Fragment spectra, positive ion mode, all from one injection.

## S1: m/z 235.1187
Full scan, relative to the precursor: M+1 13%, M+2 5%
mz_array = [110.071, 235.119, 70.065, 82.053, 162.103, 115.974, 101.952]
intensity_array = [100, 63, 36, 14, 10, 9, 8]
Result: Composition C11H15N4O2+; not identified further. Class: Carboxylic acids and derivatives. Observed at 3 s. Collision energy 50.
Fragment ions: 70.065: C4H8N+; 110.071: C5H8N3+; 162.103: C9H12N3+ loss of C2H3NO2; 235.119: precursor

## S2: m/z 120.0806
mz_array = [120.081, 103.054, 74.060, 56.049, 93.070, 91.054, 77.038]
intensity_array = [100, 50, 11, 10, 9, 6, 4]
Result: Composition C8H10N+; not identified further. May be an in-source fragment. Observed at 2 s. Collision energy 50.
Fragment ions: 56.049: C3H6N+ loss of C5H4; 77.038: C6H5+ loss of C2H5N; 91.054: C7H7+ loss of CH3N; 93.070: C7H9+ loss of HCN; 103.054: C8H7+ loss of NH3; 120.081: precursor

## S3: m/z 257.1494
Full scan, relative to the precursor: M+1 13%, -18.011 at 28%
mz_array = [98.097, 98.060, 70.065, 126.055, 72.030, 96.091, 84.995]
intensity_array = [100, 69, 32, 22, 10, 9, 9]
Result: Ion C12H21N2O4+, likely [M+H]+ of C12H20N2O4; structure open. Class: Carboxylic acids and derivatives. Observed at 2 s. Collision energy 50.
Possible structures for C12H20N2O4 [M+H]+ (probability): CCC(C)C(NC(=O)CN1CCCC1=O)C(=O)O (10%); CC(C)CC(NC(=O)C1CCCN1C=O)C(=O)O (in silico) (6%); CCC(C)C(NC(=O)C1CCCN1C=O)C(=O)O (in silico) (5%); CC(C)CC(NC(=O)CN1CCCC1=O)C(=O)O (3%); something else (76%)
Fragment ions: 70.065: C4H8N+; 98.060: C5H8NO+; 98.097: C6H12N+; 126.055: C6H8NO2+

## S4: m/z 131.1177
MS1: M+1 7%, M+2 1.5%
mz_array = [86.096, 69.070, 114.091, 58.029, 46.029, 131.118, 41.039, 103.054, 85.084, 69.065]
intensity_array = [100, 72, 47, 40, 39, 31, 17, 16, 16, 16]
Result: Ion C6H15N2O+, likely [M+H]+ of C6H14N2O; structure open. Class: Carboxylic acids and derivatives. Observed at 2 s. Collision energy 50.
Possible structures for C6H14N2O [M+H]+ (probability): N-(5-aminopentyl)formamide, NCCCCCNC=O (45%); something else (55%)
Fragment ions: 41.039: C3H5+ loss of C3H10N2O; 46.029: CH4NO+ loss of C5H11N; 58.029: C2H4NO+ loss of C4H11N; 69.070: C5H9+ loss of CH6N2O; 86.096: C5H12N+ loss of CH3NO; 114.091: C6H12NO+ loss of NH3; 131.118: precursor

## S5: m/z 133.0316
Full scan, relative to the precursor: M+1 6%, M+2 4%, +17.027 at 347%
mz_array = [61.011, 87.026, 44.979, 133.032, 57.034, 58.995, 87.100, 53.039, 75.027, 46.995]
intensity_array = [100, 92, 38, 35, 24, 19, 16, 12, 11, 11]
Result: Composition C5H9O2S+; not identified further. Observed at 3 s. Collision energy 50.
Fragment ions: 44.979: CHS+ loss of C4H8O2; 46.995: CH3S+ loss of C4H6O2; 53.039: C4H5+ loss of CH4O2S; 57.034: C3H5O+ loss of C2H4OS; 58.995: C2H3S+ loss of C3H6O2; 61.011: C2H5S+ loss of C3H4O2; 75.027: C3H7S+ loss of C2H2O2; 87.026: C4H7S+ loss of CH2O2; 133.032: precursor

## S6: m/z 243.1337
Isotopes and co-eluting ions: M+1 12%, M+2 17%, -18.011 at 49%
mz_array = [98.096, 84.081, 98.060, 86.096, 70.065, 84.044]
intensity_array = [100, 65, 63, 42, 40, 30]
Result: Composition C11H19N2O4+; not identified further. Observed at 3 s. Collision energy 50.
Fragment ions: 70.065: C4H8N+; 84.044: C4H6NO+; 84.081: C5H10N+; 86.096: C5H12N+; 98.060: C5H8NO+; 98.096: C6H12N+

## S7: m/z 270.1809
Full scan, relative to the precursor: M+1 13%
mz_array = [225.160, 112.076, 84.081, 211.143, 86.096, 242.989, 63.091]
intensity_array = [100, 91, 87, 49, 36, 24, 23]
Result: Ion formula probably C13H24N3O3+. Observed at 4 s. Collision energy 50.
Fragment ions: 84.081: C5H10N+; 86.096: C5H12N+; 112.076: C6H10NO+; 211.143: C11H19N2O2+ loss of C2H5NO; 225.160: C12H21N2O2+ loss of CH3NO

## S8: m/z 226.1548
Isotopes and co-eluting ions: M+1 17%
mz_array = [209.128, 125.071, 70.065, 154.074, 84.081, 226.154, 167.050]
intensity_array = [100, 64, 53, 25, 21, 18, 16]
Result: Ion C11H20N3O2+, likely [M+H]+ of C11H19N3O2; structure open. Class: Carboxylic acids and derivatives. Observed at 4 s. Collision energy 50.
Possible structures for C11H19N3O2 [M+H]+ (probability): NCCCCC1NC(=O)C2CCCN2C1=O (30%); something else (70%)
Fragment ions: 70.065: C4H8N+; 84.081: C5H10N+; 125.071: C6H9N2O+; 154.074: C7H10N2O2+•; 209.128: C11H17N2O2+ loss of NH3; 226.154: precursor

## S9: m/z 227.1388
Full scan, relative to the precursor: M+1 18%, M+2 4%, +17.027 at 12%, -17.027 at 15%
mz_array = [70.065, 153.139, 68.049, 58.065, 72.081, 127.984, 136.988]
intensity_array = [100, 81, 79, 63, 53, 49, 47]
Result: Ion C11H19N2O3+, likely [M+H]+ of C11H18N2O3; structure open. Class: Carboxylic acids and derivatives. Observed at 4 s. Collision energy 50.
Fragment ions: 58.065: C3H8N+; 68.049: C4H6N+; 70.065: C4H8N+; 72.081: C4H10N+; 153.139: C9H17N2+ loss of C2H2O3

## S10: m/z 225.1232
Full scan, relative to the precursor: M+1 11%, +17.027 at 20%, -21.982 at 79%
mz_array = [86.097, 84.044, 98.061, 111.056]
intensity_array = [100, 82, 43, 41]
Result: Composition C11H17N2O3+; not identified further. Observed at 4 s. Collision energy 50.
Fragment ions: 84.044: C4H6NO+; 86.097: C5H12N+; 98.061: C5H8NO+; 111.056: C5H7N2O+

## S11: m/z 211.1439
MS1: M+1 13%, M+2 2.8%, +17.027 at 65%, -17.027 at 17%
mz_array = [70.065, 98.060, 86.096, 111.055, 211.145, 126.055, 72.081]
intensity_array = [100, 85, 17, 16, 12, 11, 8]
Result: Composition C11H19N2O2+; not identified further. Class: Carboxylic acids and derivatives. Observed at 3 s. Collision energy 50.
Fragment ions: 70.065: C4H8N+; 72.081: C4H10N+; 86.096: C5H12N+; 98.060: C5H8NO+; 111.055: C5H7N2O+; 126.055: C6H8NO2+ loss of C5H11N; 211.145: precursor

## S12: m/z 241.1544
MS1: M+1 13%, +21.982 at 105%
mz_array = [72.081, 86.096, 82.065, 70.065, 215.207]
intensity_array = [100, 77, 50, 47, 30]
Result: Composition C12H21N2O3+; not identified further. Class: Carboxylic acids and derivatives. Observed at 4 s. Collision energy 50.
Fragment ions: 70.065: C4H8N+; 72.081: C4H10N+; 82.065: C5H8N+; 86.096: C5H12N+

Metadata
MS platform: Thermo Orbitrap Exploris 240
Sample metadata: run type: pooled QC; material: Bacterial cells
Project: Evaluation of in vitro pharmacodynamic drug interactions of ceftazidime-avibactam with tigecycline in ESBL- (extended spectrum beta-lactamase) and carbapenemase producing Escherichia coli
